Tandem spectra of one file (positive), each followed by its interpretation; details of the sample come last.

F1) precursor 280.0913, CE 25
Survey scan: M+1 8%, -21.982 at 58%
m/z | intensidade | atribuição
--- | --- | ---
86.097 | 77 | C5H12N+
104.107 | 511 | C5H14NO+ choline
134.032 | 23 | 
173.081 | 15 | 
221.018 | 1000 | C5H11NaO6P+ loss of C3H9N
280.091 | 791 | C8H20NNaO6P+ (precursor)
Annotation: Best structure, with high confidence: Glycero-3-phosphocholine, C[N+](C)(C)CCOP(=O)([O-])OCC(O)CO (C8H20NO6P, [M+Na]+). (p = 0.98). Eluted at 0.8 min.
Candidates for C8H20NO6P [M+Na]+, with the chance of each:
- 98% Glycero-3-phosphocholine, C[N+](C)(C)CCOP(=O)([O-])OCC(O)CO
- 2% something else

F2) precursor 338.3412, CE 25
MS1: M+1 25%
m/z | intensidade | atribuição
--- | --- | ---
80.948 | 102 | 
81.070 | 101 | C6H9+
82.945 | 56 | 
83.086 | 157 | C6H11+
85.102 | 60 | C6H13+
95.086 | 140 | C7H11+
97.101 | 186 | C7H13+
109.101 | 104 | C8H13+
111.081 | 58 | C7H11O+
111.117 | 108 | C8H15+
114.092 | 71 | C6H12NO+
121.101 | 106 | C9H13+
135.116 | 131 | C10H15+
149.133 | 98 | C11H17+
163.149 | 66 | C12H19+
303.304 | 202 | 
321.315 | 254 | C22H41O+ loss of NH3
338.340 | 1000 | C22H44NO+ (precursor)
Annotation: Ion C22H44NO+, likely [M+H]+ of C22H43NO; structure open. Likely class: Fatty Acyls. (p = 0.96). Eluted at 1.3 min.

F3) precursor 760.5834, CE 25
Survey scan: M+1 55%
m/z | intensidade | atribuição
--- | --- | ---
80.948 | 13 | 
86.097 | 21 | 
89.060 | 16 | 
90.977 | 20 | 
92.902 | 14 | 
125.000 | 19 | 
133.086 | 24 | 
144.815 | 16 | 
184.073 | 1000 | C5H15NO4P+
220.933 | 22 | 
238.903 | 14 | 
283.825 | 15 | 
288.921 | 26 | 
299.062 | 31 | 
301.060 | 14 | 
361.025 | 18 | 
533.881 | 14 | 
760.579 | 46 | C42H83NO8P+ (precursor)
Annotation: [M+H]+ of PC 34:1, C42H82NO8P (rule-based lipid annotation). Sum composition; the individual chains are not resolved. Eluted at 5.3 min.

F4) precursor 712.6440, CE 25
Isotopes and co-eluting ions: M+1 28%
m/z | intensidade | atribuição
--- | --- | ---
80.948 | 101 | 
90.977 | 225 | 
95.086 | 158 | C7H11+
109.101 | 110 | C8H13+
184.074 | 161 | 
288.921 | 216 | 
411.345 | 145 | 
439.380 | 550 | C27H51O4+
467.407 | 556 | 
495.441 | 1000 | C31H59O4+
523.469 | 328 | 
538.322 | 210 | 
Annotation: Lipid: TG 40:0 (C43H82O6, [M+NH4]+). Sum composition; the individual chains are not resolved. Eluted at 5.0 min.

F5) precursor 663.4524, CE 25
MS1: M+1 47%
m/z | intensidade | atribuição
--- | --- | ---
86.096 | 31 | 
104.107 | 57 | 
184.073 | 45 | 
275.908 | 24 | 
291.904 | 75 | 
301.000 | 28 | 
350.977 | 63 | 
380.016 | 22 | 
427.243 | 26 | 
439.203 | 180 | C26H32O4P+
459.261 | 26 | 
495.265 | 1000 | C30H40O4P+
511.236 | 28 | 
551.327 | 729 | C34H48O4P+
561.142 | 58 | 
595.257 | 88 | 
607.390 | 485 | C38H56O4P+ loss of C4H8
663.450 | 141 | C42H64O4P+ (precursor)
Annotation: [M+H]+ of Tris(2,4-di-tert-butylphenyl)phosphate (C42H63O4P); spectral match. CC(C)(C)c1ccc(OP(=O)(Oc2ccc(C(C)(C)C)cc2C(C)(C)C)Oc2ccc(C(C)(C)C)cc2C(C)(C)C)c(C(C)(C)C)c1 A positional isomer or stereoisomer could give the same spectrum. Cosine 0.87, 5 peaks. Eluted at 1.8 min.

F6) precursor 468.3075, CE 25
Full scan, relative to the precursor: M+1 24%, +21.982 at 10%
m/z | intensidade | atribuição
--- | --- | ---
86.097 | 49 | C5H12N+
104.107 | 691 | C5H14NO+
125.000 | 12 | 
149.023 | 87 | C8H5O3+
167.034 | 35 | 
184.073 | 1000 | C5H15NO4P+
258.109 | 17 | 
285.242 | 32 | 
391.224 | 10 | 
450.297 | 143 | C22H45NO6P+ loss of H2O
468.308 | 415 | C22H47NO7P+ (precursor)
Annotation: [M+H]+ of LPC 14:0, C22H46NO7P (rule-based lipid annotation). Eluted at 1.4 min.

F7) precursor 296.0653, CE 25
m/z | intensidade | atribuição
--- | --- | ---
86.097 | 109 | C5H12N+
90.977 | 14 | 
103.076 | 26 | 
104.079 | 11 | 
104.107 | 1000 | C5H14NO+ choline
160.034 | 51 | 
164.093 | 15 | 
193.131 | 65 | 
236.134 | 12 | 
236.162 | 17 | 
236.992 | 572 | C5H11KO6P+ loss of C3H9N
279.125 | 24 | 
279.231 | 21 | 
296.065 | 754 | C8H20KNO6P+ (precursor)
Annotation: Best structure, with high confidence: Glycero-3-phosphocholine, C[N+](C)(C)CCOP(=O)([O-])OCC(O)CO (C8H20NO6P, [M+K]+). (p = 0.94). Eluted at 0.9 min.
Candidates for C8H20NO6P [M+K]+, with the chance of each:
- 94% Glycero-3-phosphocholine, C[N+](C)(C)CCOP(=O)([O-])OCC(O)CO
- 6% something else

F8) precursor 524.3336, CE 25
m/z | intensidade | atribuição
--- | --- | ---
86.097 | 21 | 
104.107 | 13 | 
184.073 | 1000 | C5H15NO4P+
185.077 | 78 | 
186.077 | 54 | 
524.340 | 45 | C25H51NO8P+ (precursor)
Annotation: Ion C25H51NO8P+, likely [M+H]+ of C25H50NO8P; structure open. (p = 0.97). Eluted at 1.9 min.

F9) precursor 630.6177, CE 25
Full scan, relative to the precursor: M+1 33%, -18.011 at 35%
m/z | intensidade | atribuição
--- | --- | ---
80.948 | 193 | 
82.945 | 80 | 
164.030 | 56 | 
176.064 | 55 | 
226.044 | 140 | 
254.825 | 61 | 
262.253 | 75 | C18H32N+
264.238 | 66 | 
264.268 | 423 | C18H34N+
280.264 | 51 | C18H34NO+
282.279 | 72 | C18H36NO+
390.369 | 85 | 
390.791 | 51 | 
399.026 | 1000 | 
456.985 | 674 | 
514.943 | 202 | 
612.606 | 535 | 
630.620 | 413 | C42H80NO2+ (precursor)
Annotation: [M+H-H2O]+ of Cer 18:1;O2/24:1, C42H81NO3 (rule-based lipid annotation). Double-bond positions are not determined. Eluted at 0.8 min.

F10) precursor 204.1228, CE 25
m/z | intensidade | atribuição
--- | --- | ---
81.071 | 42 | C6H9+
84.960 | 93 | 
90.977 | 93 | 
92.863 | 35 | 
95.086 | 42 | C7H11+
100.112 | 31 | 
123.081 | 440 | C8H11O+ loss of CH7NO3
126.055 | 47 | 
127.075 | 42 | C7H11O2+ loss of C2H7NO2
141.091 | 249 | C8H13O2+ loss of CH5NO2
144.066 | 41 | 
151.075 | 223 | C9H11O2+ loss of 2 H2O + NH3
162.907 | 130 | 
164.922 | 91 | 
169.086 | 448 | C9H13O3+ loss of H2O + NH3
176.107 | 34 | 
178.902 | 63 | 
187.096 | 1000 | C9H15O4+ loss of NH3
Annotation: Ion formula C9H18NO4+; adduct and structure open. (p = 1.00). Eluted at 0.4 min.

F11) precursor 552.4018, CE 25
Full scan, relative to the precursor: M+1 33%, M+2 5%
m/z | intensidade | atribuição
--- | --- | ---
86.097 | 52 | C5H12N+
90.977 | 16 | 
104.107 | 790 | C5H14NO+
184.073 | 1000 | C5H15NO4P+
258.110 | 22 | 
288.922 | 12 | 
369.336 | 24 | 
440.206 | 13 | 
485.211 | 21 | 
496.270 | 30 | 
534.391 | 161 | C28H57NO6P+ loss of H2O
552.402 | 500 | C28H59NO7P+ (precursor)
Annotation: Level 3: LPC 20:0 | C28H58NO7P | [M+H]+. The spectrum gives chain length, not branching or attachment site. Eluted at 4.0 min.

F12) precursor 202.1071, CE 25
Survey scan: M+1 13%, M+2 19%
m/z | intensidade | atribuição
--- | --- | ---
121.065 | 126 | C8H9O+ loss of CH7NO3
121.101 | 143 | 
125.060 | 78 | C7H9O2+ loss of C2H7NO2
136.953 | 103 | 
139.075 | 224 | C8H11O2+ loss of CH5NO2
139.111 | 91 | 
141.959 | 94 | 
142.086 | 224 | 
149.059 | 401 | C9H9O2+ loss of 2 H2O + NH3
149.096 | 220 | 
159.969 | 102 | 
160.076 | 109 | 
167.070 | 344 | C9H11O3+ loss of H2O + NH3
167.107 | 338 | 
184.133 | 263 | 
185.081 | 1000 | C9H13O4+ loss of NH3
185.117 | 178 | 
202.107 | 317 | C9H16NO4+ (precursor)
Annotation: Ion formula C9H16NO4+; adduct and structure open. (p = 0.99). Eluted at 4.1 min.

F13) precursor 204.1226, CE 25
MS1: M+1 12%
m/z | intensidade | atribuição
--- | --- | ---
85.029 | 485 | C4H5O2+
126.055 | 5 | 
138.055 | 10 | 
144.101 | 20 | C7H14NO2+ loss of C2H4O2
145.049 | 229 | C6H9O4+ loss of C3H9N
204.123 | 1000 | C9H18NO4+ (precursor)
Annotation: Ion formula C9H18NO4+; adduct and structure open. (p = 1.00). Eluted at 0.8 min.

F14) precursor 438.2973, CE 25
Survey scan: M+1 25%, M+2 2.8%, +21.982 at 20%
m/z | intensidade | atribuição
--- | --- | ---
84.081 | 14 | C5H10N+
89.060 | 70 | 
90.977 | 10 | 
133.086 | 78 | 
142.026 | 11 | C2H9NO4P+
155.010 | 33 | C3H8O5P+
177.112 | 16 | 
198.052 | 10 | C5H13NO5P+
239.149 | 123 | 
266.284 | 1000 | C18H36N+
284.294 | 547 | C18H38NO+
364.261 | 94 | C18H39NO4P+ loss of C3H6O2
420.287 | 356 | C21H43NO5P+ loss of H2O
438.297 | 483 | C21H45NO6P+ (precursor)
Annotation: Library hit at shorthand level: LPE O-16:1 | C21H44NO6P | [M+H]+. The chain is known only by its carbons and double bonds. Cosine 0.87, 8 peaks. Eluted at 2.3 min.

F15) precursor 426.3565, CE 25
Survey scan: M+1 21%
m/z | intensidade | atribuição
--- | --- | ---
81.070 | 6 | 
83.086 | 6 | 
85.029 | 465 | C4H5O2+
95.086 | 7 | C7H11+
97.101 | 6 | 
135.117 | 7 | C10H15+
144.102 | 18 | C7H14NO2+
149.132 | 8 | 
241.143 | 9 | 
247.242 | 13 | C18H31+
255.159 | 9 | C14H23O4+
265.252 | 25 | C18H33O+
269.174 | 13 | C15H25O4+
283.190 | 13 | C16H27O4+
297.205 | 14 | 
311.221 | 10 | 
367.284 | 52 | C22H39O4+ loss of C3H9N
426.357 | 1000 | C25H48NO4+ (precursor)
Annotation: Lipid CAR 18:1 (C25H47NO4, [M+H]+), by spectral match. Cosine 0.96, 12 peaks. Eluted at 1.9 min.

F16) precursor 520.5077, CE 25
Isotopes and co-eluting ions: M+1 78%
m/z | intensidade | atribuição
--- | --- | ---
89.060 | 125 | 
112.896 | 244 | 
122.924 | 66 | 
133.086 | 158 | 
164.029 | 219 | 
176.066 | 82 | 
180.003 | 186 | 
184.073 | 707 | 
226.024 | 70 | 
226.045 | 133 | 
248.870 | 138 | 
249.061 | 662 | 
264.268 | 614 | C18H34N+
265.035 | 191 | 
280.263 | 315 | C18H34NO+
282.278 | 103 | 
502.498 | 1000 | C34H64NO+ loss of H2O
520.509 | 838 | C34H66NO2+ (precursor)
Annotation: Lipid: Cer 18:1;O2/16:0 (C34H67NO3, [M+H-H2O]+). Double-bond positions are not determined. Eluted at 0.9 min.

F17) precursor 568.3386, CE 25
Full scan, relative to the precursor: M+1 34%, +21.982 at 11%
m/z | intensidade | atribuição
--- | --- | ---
86.097 | 62 | C5H12N+
104.107 | 727 | C5H14NO+
125.000 | 13 | 
184.073 | 1000 | C5H15NO4P+
258.110 | 16 | 
550.329 | 112 | C30H49NO6P+ loss of H2O
568.339 | 362 | C30H51NO7P+ (precursor)
Annotation: Lipid: LPC 22:6 (C30H50NO7P, [M+H]+). Eluted at 1.5 min.

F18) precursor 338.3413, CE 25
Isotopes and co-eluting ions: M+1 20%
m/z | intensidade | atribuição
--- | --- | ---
81.070 | 75 | C6H9+
83.086 | 139 | C6H11+
85.102 | 42 | C6H13+
95.086 | 102 | C7H11+
97.101 | 138 | C7H13+
109.101 | 79 | C8H13+
111.081 | 43 | C7H11O+
111.117 | 98 | C8H15+
114.091 | 75 | C6H12NO+
121.101 | 58 | C9H13+
123.117 | 53 | C9H15+
125.096 | 44 | C8H13O+
128.107 | 54 | C7H14NO+
135.117 | 99 | C10H15+
149.132 | 73 | C11H17+
303.304 | 197 | C22H39+ loss of H2O + NH3
321.315 | 229 | C22H41O+ loss of NH3
338.341 | 1000 | C22H44NO+ (precursor)
Annotation: Ion C22H44NO+, likely [M+H]+ of C22H43NO; structure open. Likely class: Fatty Acyls. (p = 0.98). Eluted at 2.5 min.

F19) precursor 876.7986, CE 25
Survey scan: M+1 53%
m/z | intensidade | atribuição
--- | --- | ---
80.948 | 244 | 
90.977 | 221 | 
142.893 | 150 | 
203.932 | 165 | 
217.894 | 156 | 
225.759 | 168 | 
376.446 | 169 | 
563.505 | 176 | C36H67O4+
577.517 | 1000 | 
603.533 | 417 | 
Annotation: Lipid: TG 52:2 (C55H102O6, [M+NH4]+). Eluted at 0.3 min.

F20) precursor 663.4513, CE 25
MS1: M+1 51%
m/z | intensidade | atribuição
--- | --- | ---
162.050 | 21 | 
164.029 | 50 | 
176.066 | 104 | 
184.073 | 21 | 
192.040 | 33 | 
194.022 | 22 | 
206.040 | 26 | 
210.051 | 42 | 
226.045 | 54 | 
248.027 | 19 | 
249.060 | 123 | 
255.978 | 20 | 
265.035 | 29 | 
439.203 | 198 | C26H32O4P+
495.265 | 1000 | C30H40O4P+
551.327 | 777 | 
607.390 | 447 | C38H56O4P+ loss of C4H8
663.456 | 113 | C42H64O4P+ (precursor)
Annotation: Tris(2,4-di-tert-butylphenyl)phosphate, C42H63O4P, [M+H]+, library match (level 2). SMILES c1c(C(C)(C)C)ccc(OP(=O)(Oc2ccc(C(C)(C)C)cc2C(C)(C)C)Oc2ccc(C(C)(C)C)cc2C(C)(C)C)c1C(C)(C)C Stereochemistry is not determined. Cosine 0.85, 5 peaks. Eluted at 0.8 min.

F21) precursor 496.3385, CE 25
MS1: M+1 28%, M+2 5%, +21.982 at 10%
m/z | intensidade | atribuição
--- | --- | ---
86.097 | 54 | C5H12N+
104.107 | 770 | C5H14NO+
125.000 | 11 | 
184.073 | 1000 | C5H15NO4P+
258.110 | 17 | 
313.273 | 31 | 
419.254 | 15 | 
478.328 | 147 | C24H49NO6P+ loss of H2O
496.339 | 475 | C24H51NO7P+ (precursor)
Annotation: Level 3: LPC 16:0 | C24H50NO7P | [M+H]+. The spectrum gives chain length, not branching or attachment site. Eluted at 1.9 min.

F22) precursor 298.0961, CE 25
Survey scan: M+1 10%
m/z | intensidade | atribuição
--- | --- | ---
97.029 | 12 | 
104.107 | 16 | 
136.062 | 1000 | C5H6N5+ protonated adenine
145.032 | 32 | 
162.050 | 88 | 
163.042 | 34 | 
166.072 | 23 | 
298.097 | 114 | C11H16N5O3S+ (precursor)
Annotation: Best structure, with high confidence: 5'-methylthioadenosine, CSCC1OC(n2cnc3c(N)ncnc32)C(O)C1O (C11H15N5O3S, [M+H]+). Likely class: 5'-deoxyribonucleosides. (p = 0.95). Eluted at 0.8 min.
Candidates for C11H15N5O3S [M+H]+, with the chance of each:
- 95% 5'-methylthioadenosine, CSCC1OC(n2cnc3c(N)ncnc32)C(O)C1O
- 5% something else

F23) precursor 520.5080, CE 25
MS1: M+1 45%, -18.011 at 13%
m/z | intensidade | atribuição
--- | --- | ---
81.070 | 43 | C6H9+
83.086 | 61 | C6H11+
89.060 | 45 | 
90.977 | 44 | 
95.086 | 49 | C7H11+
97.102 | 76 | C7H13+
104.107 | 133 | 
121.101 | 72 | C9H13+
133.101 | 170 | C10H13+
184.073 | 112 | 
252.269 | 55 | C17H34N+
264.268 | 673 | C18H34N+
280.263 | 324 | C18H34NO+
282.278 | 106 | 
453.215 | 54 | 
479.970 | 80 | 
502.497 | 1000 | 
520.508 | 819 | C34H66NO2+ (precursor)
Annotation: Level 3: Cer 18:1;O2/16:0 | C34H67NO3 | [M+H-H2O]+. Double-bond positions are not determined. Eluted at 2.6 min.

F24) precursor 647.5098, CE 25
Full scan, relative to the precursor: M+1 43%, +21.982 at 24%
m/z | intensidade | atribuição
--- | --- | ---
86.097 | 23 | 
184.073 | 1000 | C5H15NO4P+
Annotation: Ion C35H72N2O6P+, likely [M+H]+ of C35H71N2O6P; structure open. (p = 1.00). Eluted at 6.2 min.

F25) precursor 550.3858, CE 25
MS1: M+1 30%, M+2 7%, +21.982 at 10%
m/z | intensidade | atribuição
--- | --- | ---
86.097 | 51 | C5H12N+
104.107 | 770 | C5H14NO+
125.000 | 11 | 
184.073 | 1000 | C5H15NO4P+
258.110 | 25 | 
367.319 | 17 | 
532.375 | 148 | C28H55NO6P+ loss of H2O
550.387 | 491 | C28H57NO7P+ (precursor)
Annotation: Level 3: LPC 20:1 | C28H56NO7P | [M+H]+. Eluted at 2.8 min.

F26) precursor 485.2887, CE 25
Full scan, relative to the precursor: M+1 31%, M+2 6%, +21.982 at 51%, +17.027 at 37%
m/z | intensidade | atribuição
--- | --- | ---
91.055 | 56 | C7H7+
105.070 | 15 | C8H9+
133.101 | 1000 | C10H13+
147.080 | 22 | C10H11O+
149.096 | 15 | C10H13O+
171.102 | 13 | 
Annotation: Level 3: C29H40O6 | [M+H]+ | CCCc1ccc(C2OC(C(O)CO)C3OC(c4ccc(CCC)cc4)OC(CCC)C3O2)cc1 or isomer. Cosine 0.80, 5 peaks. Eluted at 1.8 min.

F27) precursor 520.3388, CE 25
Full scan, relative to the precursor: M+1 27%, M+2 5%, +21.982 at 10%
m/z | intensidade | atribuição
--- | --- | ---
86.097 | 52 | C5H12N+
104.107 | 733 | C5H14NO+
125.000 | 12 | 
184.073 | 1000 | C5H15NO4P+
258.110 | 19 | 
264.269 | 11 | 
337.273 | 20 | 
443.256 | 11 | 
502.328 | 137 | C26H49NO6P+ loss of H2O
502.495 | 19 | 
520.339 | 434 | C26H51NO7P+ (precursor)
Annotation: Lipid: LPC 18:2 (C26H50NO7P, [M+H]+). The chain is known only by its carbons and double bonds. Eluted at 1.6 min.

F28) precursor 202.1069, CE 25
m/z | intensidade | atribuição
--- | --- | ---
113.964 | 101 | 
121.065 | 142 | C8H9O+ loss of CH7NO3
121.101 | 154 | 
125.060 | 76 | C7H9O2+ loss of C2H7NO2
136.953 | 82 | 
139.075 | 169 | C8H11O2+ loss of CH5NO2
141.958 | 111 | 
142.086 | 157 | 
149.060 | 283 | C9H9O2+ loss of 2 H2O + NH3
149.096 | 159 | 
159.969 | 88 | 
167.070 | 266 | C9H11O3+ loss of H2O + NH3
167.106 | 382 | 
178.959 | 95 | 
184.133 | 170 | 
185.081 | 1000 | C9H13O4+ loss of NH3
185.117 | 216 | 
202.106 | 385 | C9H16NO4+ (precursor)
Annotation: Ion formula C9H16NO4+; adduct and structure open. (p = 0.99). Eluted at 5.5 min.

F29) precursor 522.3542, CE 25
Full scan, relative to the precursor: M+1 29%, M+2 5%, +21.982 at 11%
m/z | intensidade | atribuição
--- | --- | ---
86.097 | 50 | C5H12N+
104.107 | 713 | C5H14NO+
125.000 | 11 | 
184.073 | 1000 | C5H15NO4P+
258.110 | 25 | 
339.289 | 28 | 
504.344 | 144 | C26H51NO6P+ loss of H2O
522.355 | 454 | C26H53NO7P+ (precursor)
Annotation: lysophosphatidylcholine; LPC 18:1; C26H52NO7P; [M+H]+. Double-bond position and branching are not determined. Eluted at 2.0 min.

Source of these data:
Source: Homo sapiens
Instrument: ABI Sciex 6600 TripleTOF
Genotype: wild type
Strain: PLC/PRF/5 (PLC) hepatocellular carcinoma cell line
Material: Cultured cells
This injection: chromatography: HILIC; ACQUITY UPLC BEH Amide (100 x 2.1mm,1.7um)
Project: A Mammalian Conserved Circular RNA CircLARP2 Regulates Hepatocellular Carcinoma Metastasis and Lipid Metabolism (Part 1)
